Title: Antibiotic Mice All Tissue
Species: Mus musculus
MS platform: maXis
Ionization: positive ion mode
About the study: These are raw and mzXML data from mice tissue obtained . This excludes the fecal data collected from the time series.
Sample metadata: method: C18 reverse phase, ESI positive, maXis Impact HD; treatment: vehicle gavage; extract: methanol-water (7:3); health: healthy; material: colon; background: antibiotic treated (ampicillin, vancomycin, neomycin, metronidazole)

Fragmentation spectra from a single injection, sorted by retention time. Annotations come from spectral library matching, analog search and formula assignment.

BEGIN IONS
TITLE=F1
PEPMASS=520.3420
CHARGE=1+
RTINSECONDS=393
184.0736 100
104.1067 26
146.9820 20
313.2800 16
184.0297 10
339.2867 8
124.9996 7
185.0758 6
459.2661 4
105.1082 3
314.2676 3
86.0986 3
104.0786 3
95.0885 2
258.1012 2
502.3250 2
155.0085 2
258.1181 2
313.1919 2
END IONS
The ion is C26H51NO7P+. Likely class: Glycerophospholipids. (p = 1.00).
Peaks: 339.2867: C21H39O3+ | 124.9996: C2H6O4P+ | 104.1067: C5H14NO+

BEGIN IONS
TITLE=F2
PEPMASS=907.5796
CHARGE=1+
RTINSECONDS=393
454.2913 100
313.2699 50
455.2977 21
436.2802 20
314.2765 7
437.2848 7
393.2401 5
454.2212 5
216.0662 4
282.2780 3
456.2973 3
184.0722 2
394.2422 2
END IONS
The ion is C42H89N2O14P2+. Likely class: Glycerophospholipids. (p = 1.00).
Peaks: 436.2802: C21H43NO6P+ | 216.0662: C12H10NO3+

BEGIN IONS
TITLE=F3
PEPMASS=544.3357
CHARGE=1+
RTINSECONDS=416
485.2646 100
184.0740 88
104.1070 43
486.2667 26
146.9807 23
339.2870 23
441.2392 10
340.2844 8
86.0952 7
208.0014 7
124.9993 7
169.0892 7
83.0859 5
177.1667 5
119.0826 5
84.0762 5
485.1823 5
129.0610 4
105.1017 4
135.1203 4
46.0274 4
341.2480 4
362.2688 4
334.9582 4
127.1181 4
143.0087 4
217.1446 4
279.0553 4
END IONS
The ion is C26H52NNaO7P+. Likely class: Glycerophospholipids. (p = 1.00).
Peaks: 485.2646: C23H43NaO7P+ | 441.2392: C21H39NaO6P+ | 362.2688: C20H37NNaO3+ | 341.2480: C23H33O2+ | 146.9807: C2H5NaO4P+ | 104.1070: C5H14NO+ | 86.0952: C5H12N+ | 83.0859: C6H11+

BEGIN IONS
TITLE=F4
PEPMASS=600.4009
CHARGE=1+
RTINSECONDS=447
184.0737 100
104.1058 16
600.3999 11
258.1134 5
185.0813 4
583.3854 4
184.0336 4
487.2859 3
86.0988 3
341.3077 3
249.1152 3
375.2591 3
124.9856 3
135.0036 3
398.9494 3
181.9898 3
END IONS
Level 3: LPC 24:4 | C32H58NO7P | [M+H]+.
Peaks: 600.3999: C32H59NO7P+ precursor | 258.1134: C15H16NO3+ | 185.0813: C9H13O4+ | 104.1058: C5H14NO+

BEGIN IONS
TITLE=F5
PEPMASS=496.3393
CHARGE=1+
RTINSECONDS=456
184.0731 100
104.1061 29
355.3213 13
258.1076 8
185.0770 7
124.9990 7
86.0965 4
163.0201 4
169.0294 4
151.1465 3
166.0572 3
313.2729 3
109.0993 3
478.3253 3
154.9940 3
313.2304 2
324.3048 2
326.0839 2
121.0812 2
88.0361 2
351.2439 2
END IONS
The ion is C24H51NO7P+. Likely class: Glycerophospholipids. (p = 0.99).
Peaks: 355.3213: C22H43O3+ | 124.9990: C2H6O4P+ | 104.1061: C5H14NO+ | 86.0965: C5H12N+

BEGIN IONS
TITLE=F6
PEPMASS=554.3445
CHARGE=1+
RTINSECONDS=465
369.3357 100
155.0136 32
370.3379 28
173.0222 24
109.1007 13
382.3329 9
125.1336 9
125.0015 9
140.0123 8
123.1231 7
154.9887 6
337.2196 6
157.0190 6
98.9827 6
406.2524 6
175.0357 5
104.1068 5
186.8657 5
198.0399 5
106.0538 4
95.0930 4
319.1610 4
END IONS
The ion is C26H53NO9P+. Likely class: Glycerophospholipids. (p = 1.00).
Peaks: 406.2524: C23H37NO3P+ | 382.3329: C23H44NO3+ | 369.3357: C23H45O3+ | 198.0399: C8H8NO5+ | 175.0357: C3H12O6P+ | 154.9887: C6H4O3P+ | 109.1007: C8H13+ | 104.1068: C5H14NO+

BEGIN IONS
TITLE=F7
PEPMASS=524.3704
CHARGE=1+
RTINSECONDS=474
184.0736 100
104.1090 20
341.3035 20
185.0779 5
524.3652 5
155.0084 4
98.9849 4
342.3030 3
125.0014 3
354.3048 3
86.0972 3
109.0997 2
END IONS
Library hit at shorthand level: LPC 18:0 | C26H54NO7P | [M+H]+. Branching and the place of the chain on the backbone are not determined. Compound class: lysophosphatidylcholine.
Peaks: 524.3652: C26H55NO7P+ precursor | 341.3035: C21H41O3+ | 98.9849: H4O4P+ | 86.0972: C5H12N+

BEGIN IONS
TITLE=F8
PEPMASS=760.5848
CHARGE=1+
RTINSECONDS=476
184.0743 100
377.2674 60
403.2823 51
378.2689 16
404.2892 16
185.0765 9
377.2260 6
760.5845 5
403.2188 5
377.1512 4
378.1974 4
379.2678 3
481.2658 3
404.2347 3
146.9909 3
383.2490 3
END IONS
Level 3: PC 34:1 | C42H82NO8P | [M+H]+.
Peaks: 760.5845: C42H83NO8P+ precursor | 404.2892: C21H43NO4P+ | 403.2823: C25H39O4+ | 377.2674: C23H37O4+

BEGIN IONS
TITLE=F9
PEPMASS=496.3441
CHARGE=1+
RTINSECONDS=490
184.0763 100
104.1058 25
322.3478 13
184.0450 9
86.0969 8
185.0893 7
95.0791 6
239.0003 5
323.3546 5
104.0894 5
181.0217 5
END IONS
The ion is C24H51NO7P+. Likely class: Glycerophospholipids. (p = 0.99).
Peaks: 322.3478: C22H44N+ | 104.1058: C5H14NO+ | 86.0969: C5H12N+

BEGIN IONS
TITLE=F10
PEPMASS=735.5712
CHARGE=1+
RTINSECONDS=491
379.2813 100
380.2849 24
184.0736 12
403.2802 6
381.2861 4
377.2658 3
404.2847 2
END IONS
The ion is C42H80NaO8+. Likely class: Glycerolipids. (p = 0.95).
Peaks: 403.2802: C23H40NaO4+

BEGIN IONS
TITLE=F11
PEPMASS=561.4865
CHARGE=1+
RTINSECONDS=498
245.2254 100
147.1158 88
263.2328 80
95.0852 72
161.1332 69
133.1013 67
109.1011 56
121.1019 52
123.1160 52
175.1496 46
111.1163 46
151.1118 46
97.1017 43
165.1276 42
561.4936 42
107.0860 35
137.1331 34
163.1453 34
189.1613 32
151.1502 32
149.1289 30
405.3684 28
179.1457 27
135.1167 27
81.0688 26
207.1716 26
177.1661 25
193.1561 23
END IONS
The ion is C36H65O4+. Likely class: Fatty Acyls. (p = 1.00).
Peaks: 561.4936: C36H65O4+ precursor | 245.2254: C18H29+ | 165.1276: C11H17O+ | 161.1332: C12H17+ | 151.1118: C10H15O+ | 147.1158: C11H15+ | 137.1331: C10H17+ | 135.1167: C10H15+ | 133.1013: C10H13+ | 123.1160: C9H15+ | 121.1019: C9H13+ | 111.1163: C8H15+ | 109.1011: C8H13+ | 107.0860: C8H11+ | 97.1017: C7H13+ | 95.0852: C7H11+ | 81.0688: C6H9+

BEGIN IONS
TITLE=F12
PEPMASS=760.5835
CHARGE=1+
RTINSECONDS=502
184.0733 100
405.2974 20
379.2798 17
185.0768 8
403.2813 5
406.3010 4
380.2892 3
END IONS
phosphatidylcholine; PC 34:1; C42H82NO8P; [M+H]+.
Peaks: 405.2974: C25H41O4+ | 403.2813: C25H39O4+

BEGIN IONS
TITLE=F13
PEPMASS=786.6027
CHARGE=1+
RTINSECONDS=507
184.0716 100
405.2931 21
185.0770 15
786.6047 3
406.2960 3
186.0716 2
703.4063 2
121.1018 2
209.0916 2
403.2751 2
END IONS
phosphatidylcholine; PC 36:2; C44H84NO8P; [M+H]+. Only the total of carbons and double bonds is known.

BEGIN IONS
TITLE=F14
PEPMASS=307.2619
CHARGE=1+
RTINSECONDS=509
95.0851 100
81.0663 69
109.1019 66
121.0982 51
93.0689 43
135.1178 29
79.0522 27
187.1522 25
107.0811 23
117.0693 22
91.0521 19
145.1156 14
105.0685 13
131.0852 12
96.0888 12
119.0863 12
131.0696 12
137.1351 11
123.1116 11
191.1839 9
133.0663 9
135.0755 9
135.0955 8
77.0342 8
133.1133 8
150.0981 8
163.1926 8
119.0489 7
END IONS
The ion is C20H35O2+. (p = 1.00).
Peaks: 135.1178: C10H15+ | 131.0852: C10H11+ | 119.0863: C9H11+ | 119.0489: C8H7O+ | 117.0693: C9H9+ | 109.1019: C8H13+ | 105.0685: C8H9+ | 95.0851: C7H11+ | 93.0689: C7H9+

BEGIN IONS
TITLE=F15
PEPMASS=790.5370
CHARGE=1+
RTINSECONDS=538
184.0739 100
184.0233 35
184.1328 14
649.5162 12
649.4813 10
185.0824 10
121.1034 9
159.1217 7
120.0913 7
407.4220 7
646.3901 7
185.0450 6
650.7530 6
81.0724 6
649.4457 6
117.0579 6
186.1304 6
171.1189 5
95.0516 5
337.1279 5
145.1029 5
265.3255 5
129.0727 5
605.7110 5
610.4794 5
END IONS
The ion is C45H77NO8P+. Likely class: Glycerophospholipids. (p = 0.97).
Peaks: 646.3901: C36H57NO7P+ | 407.4220: C28H55O+ | 185.0450: C8H9O5+ | 184.1328: C10H18NO2+ | 184.0233: C7H6NO5+

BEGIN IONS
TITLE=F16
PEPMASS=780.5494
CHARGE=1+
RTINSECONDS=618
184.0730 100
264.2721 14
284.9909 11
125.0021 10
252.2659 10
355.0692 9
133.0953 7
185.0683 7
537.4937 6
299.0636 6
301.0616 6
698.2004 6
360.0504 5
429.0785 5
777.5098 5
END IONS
PC 36:5, C44H78NO8P, [M+H]+; phosphatidylcholine by its class-specific fragments. Only the total of carbons and double bonds is known.
Peaks: 301.0616: C16H14O4P+

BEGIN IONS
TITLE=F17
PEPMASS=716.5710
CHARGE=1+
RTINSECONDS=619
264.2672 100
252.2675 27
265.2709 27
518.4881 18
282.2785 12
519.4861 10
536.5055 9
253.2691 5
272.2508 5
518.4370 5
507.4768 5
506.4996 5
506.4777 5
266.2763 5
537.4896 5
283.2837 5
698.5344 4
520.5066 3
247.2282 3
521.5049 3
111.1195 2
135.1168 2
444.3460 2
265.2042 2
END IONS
Ion C40H78NO9+, likely [M+H]+ of C40H77NO9; structure open. Likely class: Sphingolipids. (p = 0.95).
Peaks: 536.5055: C34H66NO3+ | 518.4881: C38H62+• | 518.4370: C29H60NO6+ | 507.4768: C33H63O3+ | 282.2785: C18H36NO+ | 264.2672: C18H34N+ | 252.2675: C17H34N+

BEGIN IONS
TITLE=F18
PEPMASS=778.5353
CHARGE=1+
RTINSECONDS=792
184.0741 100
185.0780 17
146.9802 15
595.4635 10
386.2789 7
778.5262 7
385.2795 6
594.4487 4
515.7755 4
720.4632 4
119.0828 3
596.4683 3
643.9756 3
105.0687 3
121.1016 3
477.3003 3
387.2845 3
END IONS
Lipid PC 36:6 (C44H76NO8P, [M+H]+); chains and positions are not fixed. (p = 0.95).
Peaks: 386.2789: C21H41NO3P+

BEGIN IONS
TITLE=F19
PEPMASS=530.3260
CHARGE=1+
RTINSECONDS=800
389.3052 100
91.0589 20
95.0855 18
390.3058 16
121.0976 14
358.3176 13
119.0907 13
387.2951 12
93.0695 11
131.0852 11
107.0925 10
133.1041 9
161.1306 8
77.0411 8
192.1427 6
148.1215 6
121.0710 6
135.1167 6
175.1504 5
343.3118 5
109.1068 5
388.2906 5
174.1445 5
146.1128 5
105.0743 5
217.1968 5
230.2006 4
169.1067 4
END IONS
Fragments are those of a lysophosphatidylethanolamine. Mass fits LPE 22:4, C27H48NO7P, as [M+H]+. The chain is known only by its carbons and double bonds.
Peaks: 389.3052: C25H41O3+ | 135.1167: C10H15+ | 131.0852: C10H11+ | 95.0855: C7H11+ | 93.0695: C7H9+
